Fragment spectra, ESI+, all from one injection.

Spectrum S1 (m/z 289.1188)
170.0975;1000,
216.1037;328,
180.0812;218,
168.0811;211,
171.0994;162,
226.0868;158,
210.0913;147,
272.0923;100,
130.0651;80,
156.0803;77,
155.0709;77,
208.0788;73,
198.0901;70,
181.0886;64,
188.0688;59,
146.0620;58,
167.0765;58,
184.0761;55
C15H17N2O4+; most likely C15H16N2O4 as [M+H]+. No structure assigned. RT 2.8 min.
Possible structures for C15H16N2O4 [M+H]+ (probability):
49% O=C(O)CCC1NC(C(=O)O)Cc2c1[nH]c1ccccc21
9% O=C(O)CCC1(C(=O)O)NCCc2c1[nH]c1ccccc21
42% something else
Assigned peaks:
130.0651 = C9H8N+ (loss of C6H9NO4)
155.0709 = C8H11O3+ (loss of C7H6N2O)
168.0811 = C12H10N+ (loss of C3H7NO4)
170.0975 = C12H12N+ (loss of C3H5NO4)
180.0812 = C13H10N+ (loss of C2H7NO4)
184.0761 = C12H10NO+ (loss of C3H7NO3)
210.0913 = C14H12NO+ (loss of CH5NO3)
216.1037 = C13H14NO2+ (loss of C2H3NO2)
226.0868 = C14H12NO2+ (loss of CH5NO2)
272.0923 = C15H14NO4+ (loss of NH3)

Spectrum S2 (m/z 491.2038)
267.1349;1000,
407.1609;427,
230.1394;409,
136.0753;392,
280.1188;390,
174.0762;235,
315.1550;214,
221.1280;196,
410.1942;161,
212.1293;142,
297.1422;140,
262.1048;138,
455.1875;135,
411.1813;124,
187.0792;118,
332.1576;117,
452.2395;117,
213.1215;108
No confident match or formula. RT 2.7 min.

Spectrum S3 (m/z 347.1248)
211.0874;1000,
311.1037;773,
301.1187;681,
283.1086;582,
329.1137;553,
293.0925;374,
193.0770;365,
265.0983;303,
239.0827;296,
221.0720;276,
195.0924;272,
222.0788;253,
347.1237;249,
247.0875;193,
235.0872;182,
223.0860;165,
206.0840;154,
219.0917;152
C17H19N2O6+; most likely C17H18N2O6 as [M+H]+. No structure assigned. RT 2.8 min.
Possible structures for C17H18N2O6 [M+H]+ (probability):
14% O=C(O)c1cc2c([nH]c3ccccc32)c(C(O)CC(O)C(O)CO)n1 (in silico)
86% something else
Assigned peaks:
193.0770 = C13H9N2+ (loss of C4H10O6)
195.0924 = C13H11N2+ (loss of C4H8O6)
206.0840 = C14H10N2+•
211.0874 = C13H11N2O+ (loss of C4H8O5)
219.0917 = C15H11N2+ (loss of C2H8O6)
221.0720 = C14H9N2O+ (loss of C3H10O5)
222.0788 = C14H10N2O+•
235.0872 = C15H11N2O+ (loss of C2H8O5)
239.0827 = C14H11N2O2+ (loss of C3H8O4)
247.0875 = C16H11N2O+ (loss of CH8O5)
265.0983 = C16H13N2O2+ (loss of CH6O4)
283.1086 = C16H15N2O3+ (loss of CH2O2 + H2O)
293.0925 = C17H13N2O3+ (loss of 3 H2O)
301.1187 = C16H17N2O4+ (loss of CH2O2)
311.1037 = C17H15N2O4+ (loss of 2 H2O)
329.1137 = C17H17N2O5+ (loss of H2O)
347.1237 = C17H19N2O6+ (precursor)

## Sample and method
Source given for the study: food fermentation metagenome
Acquired on: maXis
Preparation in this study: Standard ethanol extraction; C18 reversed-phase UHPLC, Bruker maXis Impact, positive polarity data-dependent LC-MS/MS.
Method: maXis Impact, C18 RP-UHPLC, positive mode LC-MS/MS
Dose: 10 uL injection
Material: Soybean_derived_products
Food description: 5 Fermented soybean chili paste back
Extract: ethanol
Study: GFOP - Food - Plate4 fermented
Accession: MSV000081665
